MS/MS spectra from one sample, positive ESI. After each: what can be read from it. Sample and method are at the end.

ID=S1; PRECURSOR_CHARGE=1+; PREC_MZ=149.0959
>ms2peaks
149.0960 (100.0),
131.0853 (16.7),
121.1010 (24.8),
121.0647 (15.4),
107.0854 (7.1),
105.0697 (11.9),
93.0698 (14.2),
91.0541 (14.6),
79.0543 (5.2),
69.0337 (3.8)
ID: The ion is C10H13O+. Retention time: 2.4 min.
Peaks:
69.0337: C4H5O+ (C6H8 lost)
79.0543: C6H7+ (C4H6O lost)
91.0541: C7H7+ (C3H6O lost)
93.0698: C7H9+ (C3H4O lost)
105.0697: C8H9+ (C2H4O lost)
107.0854: C8H11+ (C2H2O lost)
121.0647: C8H9O+ (C2H4 lost)
121.1010: C9H13+ (CO lost)
131.0853: C10H11+ (H2O lost)
149.0960: C10H13O+ precursor

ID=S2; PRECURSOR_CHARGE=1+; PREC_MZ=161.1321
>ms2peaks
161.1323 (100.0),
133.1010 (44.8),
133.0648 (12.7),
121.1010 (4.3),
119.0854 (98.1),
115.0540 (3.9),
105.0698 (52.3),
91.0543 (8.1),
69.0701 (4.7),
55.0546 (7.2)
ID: The ion is C12H17+. Retention time: 2.4 min.
Peaks:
55.0546: C4H7+
69.0701: C5H9+ (C7H8 lost)
91.0543: C7H7+ (C5H10 lost)
105.0698: C8H9+ (C4H8 lost)
119.0854: C9H11+ (C3H6 lost)
121.1010: C9H13+ (C3H4 lost)
133.1010: C10H13+ (C2H4 lost)
161.1323: C12H17+ precursor

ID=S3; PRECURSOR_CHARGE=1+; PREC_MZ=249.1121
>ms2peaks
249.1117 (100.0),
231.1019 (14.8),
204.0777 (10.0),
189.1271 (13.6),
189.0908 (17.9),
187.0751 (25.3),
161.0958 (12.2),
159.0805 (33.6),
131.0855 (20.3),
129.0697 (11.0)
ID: The ion is C14H17O4+. Retention time: 2.4 min.
Peaks:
129.0697: C10H9+
131.0855: C10H11+
159.0805: C11H11O+ (C3H6O3 lost)
161.0958: C11H13O+ (C3H4O3 lost)
187.0751: C12H11O2+ (C2H6O2 lost)
189.0908: C12H13O2+ (C2H4O2 lost)
204.0777: C12H12O3+•
231.1019: C14H15O3+ (H2O lost)
249.1117: C14H17O4+ precursor

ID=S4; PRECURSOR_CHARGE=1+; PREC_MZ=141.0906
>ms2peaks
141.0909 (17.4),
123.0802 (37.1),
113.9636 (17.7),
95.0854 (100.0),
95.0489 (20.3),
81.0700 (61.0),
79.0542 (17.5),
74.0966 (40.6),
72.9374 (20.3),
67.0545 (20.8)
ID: The ion is C8H13O2+. Retention time: 2.4 min.
Peaks:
67.0545: C5H7+ (C3H6O2 lost)
79.0542: C6H7+ (C2H6O2 lost)
81.0700: C6H9+ (C2H4O2 lost)
95.0489: C6H7O+ (C2H6O lost)
95.0854: C7H11+ (CH2O2 lost)
123.0802: C8H11O+ (H2O lost)
141.0909: C8H13O2+ precursor

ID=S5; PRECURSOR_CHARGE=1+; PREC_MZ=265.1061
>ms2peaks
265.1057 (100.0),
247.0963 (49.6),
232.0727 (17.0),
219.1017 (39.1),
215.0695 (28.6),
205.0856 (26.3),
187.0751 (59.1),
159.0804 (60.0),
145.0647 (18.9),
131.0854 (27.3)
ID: The ion is C14H17O5+. Retention time: 2.5 min.
Peaks:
131.0854: C10H11+
145.0647: C10H9O+
159.0804: C11H11O+
187.0751: C12H11O2+ (C2H6O3 lost)
205.0856: C12H13O3+ (C2H4O2 lost)
215.0695: C13H11O3+ (CH6O2 lost)
219.1017: C13H15O3+ (CH2O2 lost)
232.0727: C13H12O4+•
247.0963: C14H15O4+ (H2O lost)
265.1057: C14H17O5+ precursor

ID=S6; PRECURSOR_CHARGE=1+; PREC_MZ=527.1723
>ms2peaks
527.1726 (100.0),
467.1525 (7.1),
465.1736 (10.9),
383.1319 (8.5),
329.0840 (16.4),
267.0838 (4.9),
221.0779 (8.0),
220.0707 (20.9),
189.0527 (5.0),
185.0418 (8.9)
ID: Ion C22H32NaO13+, likely [M+Na]+ of C22H32O13; structure open. Class: Saccharolipids. Retention time: 2.5 min.
Peaks:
185.0418: C6H10NaO5+
189.0527: C9H10NaO3+
220.0707: C10H13NaO4+•
221.0779: C10H14NaO4+
267.0838: C11H16NaO6+
329.0840: C12H18NaO9+
383.1319: C16H24NaO9+
465.1736: C21H30NaO10+ (CH2O3 lost)
467.1525: C20H28NaO11+ (C2H4O2 lost)
527.1726: C22H32NaO13+ precursor
Structure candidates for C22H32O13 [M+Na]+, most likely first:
COc1cc(CCO)cc(OC)c1OC1OC(COC(=O)CC(C)(O)CC(=O)O)C(O)C(O)C1O (in silico) (10%)
COc1cc(CC(O)CO)ccc1OC1OC(COC(=O)CC(C)(O)CC(=O)O)C(O)C(O)C1O (in silico) (4%)
none of these (86%)

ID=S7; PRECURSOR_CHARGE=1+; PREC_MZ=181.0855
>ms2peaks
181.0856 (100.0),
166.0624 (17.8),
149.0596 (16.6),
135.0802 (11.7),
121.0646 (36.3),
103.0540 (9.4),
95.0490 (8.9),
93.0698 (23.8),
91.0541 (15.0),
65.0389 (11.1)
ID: The ion is C10H13O3+. Retention time: 2.5 min.
Peaks:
65.0389: C5H5+
91.0541: C7H7+ (C3H6O3 lost)
93.0698: C7H9+ (C3H4O3 lost)
95.0490: C6H7O+ (C4H6O2 lost)
103.0540: C8H7+ (C2H6O3 lost)
121.0646: C8H9O+ (C2H4O2 lost)
135.0802: C9H11O+ (CH2O2 lost)
149.0596: C9H9O2+ (CH4O lost)
166.0624: C9H10O3+•
181.0856: C10H13O3+ precursor

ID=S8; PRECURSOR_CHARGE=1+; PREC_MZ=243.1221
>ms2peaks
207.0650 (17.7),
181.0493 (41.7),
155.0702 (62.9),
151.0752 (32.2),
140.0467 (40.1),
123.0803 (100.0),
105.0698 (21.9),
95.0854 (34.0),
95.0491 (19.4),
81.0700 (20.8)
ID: The ion is C12H19O5+. Retention time: 2.5 min.
Peaks:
81.0700: C6H9+
95.0491: C6H7O+
95.0854: C7H11+
105.0698: C8H9+
123.0803: C8H11O+
140.0467: C7H8O3+•
151.0752: C9H11O2+ (C3H8O3 lost)
155.0702: C8H11O3+ (C4H8O2 lost)
181.0493: C9H9O4+ (C3H10O lost)

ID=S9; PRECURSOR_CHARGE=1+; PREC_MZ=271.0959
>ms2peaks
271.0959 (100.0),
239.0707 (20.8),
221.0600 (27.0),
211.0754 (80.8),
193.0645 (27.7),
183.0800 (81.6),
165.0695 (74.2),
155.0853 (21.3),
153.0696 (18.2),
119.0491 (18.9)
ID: The ion is C16H15O4+. Class: Stilbenes. Retention time: 2.5 min.
Peaks:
119.0491: C8H7O+
153.0696: C12H9+
155.0853: C12H11+
165.0695: C13H9+
183.0800: C13H11O+ (C3H4O3 lost)
193.0645: C14H9O+ (C2H6O3 lost)
211.0754: C14H11O2+ (C2H4O2 lost)
221.0600: C15H9O2+ (CH6O2 lost)
239.0707: C15H11O3+ (CH4O lost)
271.0959: C16H15O4+ precursor

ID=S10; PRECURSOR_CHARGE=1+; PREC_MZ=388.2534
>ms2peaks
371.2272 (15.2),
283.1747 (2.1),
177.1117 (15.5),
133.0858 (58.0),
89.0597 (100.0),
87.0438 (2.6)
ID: C16H34O9, seen as [M+NH4]+; assigned to Octaethylene glycol, OCCOCCOCCOCCOCCOCCOCCOCCO. Class: Organooxygen compounds. Retention time: 2.5 min.
Peaks:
89.0597: C4H9O2+ (piece *CCOCCO)
133.0858: C6H13O3+ (piece *CCOCCOCCO)
177.1117: C8H17O4+ (piece *CCOCCOCCOCCO)
371.2272: C16H35O9+ (NH3 lost)
Structure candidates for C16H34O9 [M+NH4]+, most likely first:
Octaethylene glycol, OCCOCCOCCOCCOCCOCCOCCOCCO (90%)
none of these (10%)

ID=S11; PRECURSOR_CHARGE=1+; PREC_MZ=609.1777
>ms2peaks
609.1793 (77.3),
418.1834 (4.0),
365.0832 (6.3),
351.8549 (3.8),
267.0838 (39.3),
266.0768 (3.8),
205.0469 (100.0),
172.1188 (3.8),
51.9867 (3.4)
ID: Ion C26H34NaO15+, likely [M+Na]+ of C26H34O15; structure open. Class: Tannins. Retention time: 2.5 min.
Peaks:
205.0469: C9H10NaO4+
267.0838: C11H16NaO6+
365.0832: C15H18NaO9+
609.1793: C26H34NaO15+ precursor
Structure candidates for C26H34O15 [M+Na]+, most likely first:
COc1cc(C(=O)OCC2OC(OC(CO)C(O)c3cc(OC)c(O)c(OC)c3)C(O)C(O)C2O)cc(OC)c1O (22%)
COc1cc(C(=O)OCC2OC(Oc3c(OC)cc(C(O)C(O)CO)cc3OC)C(O)C(O)C2O)cc(OC)c1O (in silico) (15%)
none of these (63%)

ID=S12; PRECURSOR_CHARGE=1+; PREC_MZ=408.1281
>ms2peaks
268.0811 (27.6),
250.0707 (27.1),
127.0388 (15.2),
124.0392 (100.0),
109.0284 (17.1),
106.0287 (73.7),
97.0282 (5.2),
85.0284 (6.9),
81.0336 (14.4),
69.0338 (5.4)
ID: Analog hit: Poliothrysoside | O=C(OCC1OC(Oc2ccc(O)cc2CO)C(O)C(O)C1O)c1ccccc1 | [M+H]+ | delta +0.9952 | +N -CH. 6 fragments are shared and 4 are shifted. Ion C19H22NO9+, neutral C19H21NO9. The link is tentative. Retention time: 2.5 min.
Peaks:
81.0336: C5H5O+
85.0284: C4H5O2+
97.0282: C5H5O2+
106.0287: C6H4NO+
109.0284: C6H5O2+
124.0392: C6H6NO2+
127.0388: C6H7O3+
250.0707: C12H12NO5+
268.0811: C12H14NO6+

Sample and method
Species: Homo sapiens
Mass spectrometer: Q Exactive
Study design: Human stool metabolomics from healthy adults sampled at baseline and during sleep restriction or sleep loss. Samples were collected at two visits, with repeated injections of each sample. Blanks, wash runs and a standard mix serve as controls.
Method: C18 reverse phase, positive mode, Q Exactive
Extract: ethanol-water (9:1)
Treatment: baseline (normal sleep)
Time: visit 1
Material: stool
Dataset: ONR Primary - Stool
